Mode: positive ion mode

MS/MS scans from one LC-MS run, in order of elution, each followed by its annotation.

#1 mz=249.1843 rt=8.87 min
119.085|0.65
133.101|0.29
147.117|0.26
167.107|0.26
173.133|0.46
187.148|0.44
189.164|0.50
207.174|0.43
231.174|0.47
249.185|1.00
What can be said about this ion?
Composition C16H25O2+; not identified further. Confidence 1.00.

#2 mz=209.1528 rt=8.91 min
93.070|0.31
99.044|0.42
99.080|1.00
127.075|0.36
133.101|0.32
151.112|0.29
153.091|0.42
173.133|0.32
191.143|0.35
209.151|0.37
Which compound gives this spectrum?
Composition C13H21O2+; not identified further. Confidence 1.00.

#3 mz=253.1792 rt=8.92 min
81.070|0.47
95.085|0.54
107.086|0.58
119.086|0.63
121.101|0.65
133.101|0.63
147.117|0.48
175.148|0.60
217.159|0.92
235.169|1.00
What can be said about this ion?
C15H25O3+; most likely C15H24O3 as [M+H]+. No structure assigned. Confidence 0.94.

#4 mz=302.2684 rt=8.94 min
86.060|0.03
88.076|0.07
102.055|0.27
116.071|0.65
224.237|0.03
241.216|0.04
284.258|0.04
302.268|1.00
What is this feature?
Main product ions: 116.071 C5H10NO2+, 102.055 C4H8NO2+, 88.076 C4H10NO+. C17H36NO3+; most likely C17H35NO3 as [M+H]+. No structure assigned. Confidence 0.85.
Candidates for C17H35NO3 [M+H]+, with the chance of each: CCCCCCCCCCCCCNC(C(=O)O)C(C)O, p=16%; N,N-bis(2-hydroxyethyl)tridecanamide, CCCCCCCCCCCCC(=O)N(CCO)CCO, p=6%; other, p=78%

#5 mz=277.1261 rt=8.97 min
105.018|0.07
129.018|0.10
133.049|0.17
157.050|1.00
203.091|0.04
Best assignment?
Assigned ions: 157.050 C7H9O4+, 133.049 C5H9O4+, 129.018 C5H5O4+. C12H20O7, seen as [M+H]+. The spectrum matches Triethyl citrate, CCOC(=O)CC(O)(CC(=O)OCC)C(=O)OCC (MSI level 2).

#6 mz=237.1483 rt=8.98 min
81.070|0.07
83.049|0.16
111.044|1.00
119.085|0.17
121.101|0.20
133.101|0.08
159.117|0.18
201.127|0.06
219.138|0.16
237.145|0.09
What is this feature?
Peaks explained: 159.117 C12H15+, 121.101 C9H13+, 111.044 C6H7O2+. Level 3: related to the [M+H]+ ion of 7-methylidene-10-oxo-4-propan-2-ylundec-5-enoic acid, C=C(C=CC(CCC(=O)O)C(C)C)CCC(C)=O, with -CH4 (-16.0313 Da). That gives C14H20O3 ([M+H]+). The formula is firmer than the structure.

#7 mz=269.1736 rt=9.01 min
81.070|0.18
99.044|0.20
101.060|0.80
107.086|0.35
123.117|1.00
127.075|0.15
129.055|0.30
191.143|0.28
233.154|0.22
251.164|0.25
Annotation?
Composition C15H25O4+; not identified further. Confidence 0.99.

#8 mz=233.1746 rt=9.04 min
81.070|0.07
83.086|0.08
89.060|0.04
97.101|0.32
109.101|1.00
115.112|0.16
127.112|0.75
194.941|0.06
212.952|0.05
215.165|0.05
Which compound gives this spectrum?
C12H25O4+; most likely C12H24O4 as [M+H]+. No structure assigned. Confidence 0.87.

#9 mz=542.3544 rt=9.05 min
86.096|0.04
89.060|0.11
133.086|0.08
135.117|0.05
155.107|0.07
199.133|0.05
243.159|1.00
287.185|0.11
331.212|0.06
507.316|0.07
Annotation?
Peaks explained: 507.316 C25H47O10+, 287.185 C15H27O5+, 243.159 C13H23O4+, 155.107 C9H15O2+, 133.086 C6H13O3+, 89.060 C4H9O2+. C25H52NO11+; most likely C25H48O11 as [M+NH4]+. No structure assigned. Confidence 0.98.
Candidates for C25H48O11 [M+NH4]+, with the chance of each: O=C(O)CCCCCCCCCC(=O)OCCOCCOCCOCCOCCOCCOCCO (in silico), p=16%; other, p=84%

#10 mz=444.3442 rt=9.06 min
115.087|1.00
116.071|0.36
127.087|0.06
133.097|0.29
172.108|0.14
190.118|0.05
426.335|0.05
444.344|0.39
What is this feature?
Assigned ions: 172.108 C7H14N3O2+, 133.097 C5H13N2O2+, 116.071 C5H10NO2+, 115.087 C5H11N2O+. C23H46N3O5+; most likely C23H45N3O5 as [M+H]+. No structure assigned. Class: Carboxylic acids and derivatives. Confidence 0.95.
Candidates for C23H45N3O5 [M+H]+, with the chance of each: CCCCCCCCCCCCCC(O)CC(=O)NCC(=O)NC(CCCN)C(=O)O (in silico), p=21%; other, p=79%

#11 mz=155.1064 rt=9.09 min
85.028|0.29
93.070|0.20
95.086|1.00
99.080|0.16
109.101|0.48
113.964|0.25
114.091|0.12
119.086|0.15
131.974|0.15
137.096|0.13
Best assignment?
C9H15O2+; most likely C9H14O2 as [M+H]+. No structure assigned. Confidence 0.92.
Candidates for C9H14O2 [M+H]+, with the chance of each: 5-pent-1-enyloxolan-2-one, CCCC=CC1CCC(=O)O1, p=7%; 5-(3-methylbut-1-enyl)oxolan-2-one, CC(C)C=CC1CCC(=O)O1, p=4%; other, p=89%

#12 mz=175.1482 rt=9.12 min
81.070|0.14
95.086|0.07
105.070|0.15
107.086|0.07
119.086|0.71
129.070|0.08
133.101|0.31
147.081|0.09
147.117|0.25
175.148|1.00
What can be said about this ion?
Main product ions: 147.117 C11H15+, 133.101 C10H13+, 119.086 C9H11+, 105.070 C8H9+. Composition C13H19+; not identified further. Confidence 1.00.
Candidates for C13H20O [M+H-H2O]+, with the chance of each: 2,5,5-trimethyl-1,3,6,7-tetrahydronaphthalen-2-ol, CC1(O)CC=C2C(=CCCC2(C)C)C1, p=12%; CC1=CC2=CC(O)CC(C)(C)C2CC1 (in silico), p=3%; other, p=85%

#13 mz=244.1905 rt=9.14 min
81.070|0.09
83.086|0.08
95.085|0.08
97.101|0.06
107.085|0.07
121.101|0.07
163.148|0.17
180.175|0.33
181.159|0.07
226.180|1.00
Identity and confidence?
C13H26NO3+; most likely C13H25NO3 as [M+H]+. No structure assigned. Class: Fatty Acyls. Confidence 0.99.
Candidates for C13H25NO3 [M+H]+, with the chance of each: 13-amino-13-oxotridecanoic acid, NC(=O)CCCCCCCCCCCC(=O)O (in silico), p=21%; other, p=79%

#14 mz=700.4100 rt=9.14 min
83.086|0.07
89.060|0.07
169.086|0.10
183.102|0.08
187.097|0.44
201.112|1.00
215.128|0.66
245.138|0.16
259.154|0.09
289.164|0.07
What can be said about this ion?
C32H62NO15+; most likely C32H58O15 as [M+NH4]+. No structure assigned. Confidence 0.91.

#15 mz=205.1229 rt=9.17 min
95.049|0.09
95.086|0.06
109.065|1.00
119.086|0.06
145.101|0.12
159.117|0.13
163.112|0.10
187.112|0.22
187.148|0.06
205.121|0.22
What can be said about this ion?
Composition C13H17O2+; not identified further. Confidence 1.00.

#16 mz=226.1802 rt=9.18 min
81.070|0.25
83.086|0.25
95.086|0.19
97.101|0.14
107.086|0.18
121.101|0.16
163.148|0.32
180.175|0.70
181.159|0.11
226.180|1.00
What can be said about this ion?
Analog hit: Brassylic acid | O=C(O)CCCCCCCCCCCC(=O)O | [M+H-H2O]+ | delta -0.9840 | +HN -O. That gives C13H24NO2+. Likely change: O replaced by NH (such as acid to amide). Treat the relationship as a lead only. Possibly an in-source product of 13.

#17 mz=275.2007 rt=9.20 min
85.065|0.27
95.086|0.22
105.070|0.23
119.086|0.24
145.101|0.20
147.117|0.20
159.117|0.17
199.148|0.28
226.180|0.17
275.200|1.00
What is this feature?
Main product ions: 199.148 C15H19+, 147.117 C11H15+, 119.086 C9H11+, 105.070 C8H9+, 95.086 C7H11+, 85.065 C5H9O+. Composition C18H27O2+; not identified further. Confidence 0.99.

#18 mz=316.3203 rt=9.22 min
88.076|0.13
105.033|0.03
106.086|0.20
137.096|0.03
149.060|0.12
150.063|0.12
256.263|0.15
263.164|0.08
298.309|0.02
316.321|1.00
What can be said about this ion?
Composition C19H42NO2+; not identified further. Confidence 0.99.

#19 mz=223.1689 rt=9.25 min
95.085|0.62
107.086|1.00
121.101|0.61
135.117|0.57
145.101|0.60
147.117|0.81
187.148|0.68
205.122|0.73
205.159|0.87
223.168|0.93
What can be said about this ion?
C14H23O2+; most likely C14H22O2 as [M+H]+. No structure assigned. Confidence 0.74.

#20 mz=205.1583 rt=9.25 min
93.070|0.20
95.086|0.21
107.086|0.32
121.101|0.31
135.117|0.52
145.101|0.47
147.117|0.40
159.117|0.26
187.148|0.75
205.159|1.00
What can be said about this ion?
Main product ions: 187.148 C14H19+, 147.117 C11H15+, 145.101 C11H13+, 135.117 C10H15+, 121.101 C9H13+, 107.086 C8H11+. Composition C14H21O+; not identified further. Confidence 1.00. May be an in-source fragment of 19.
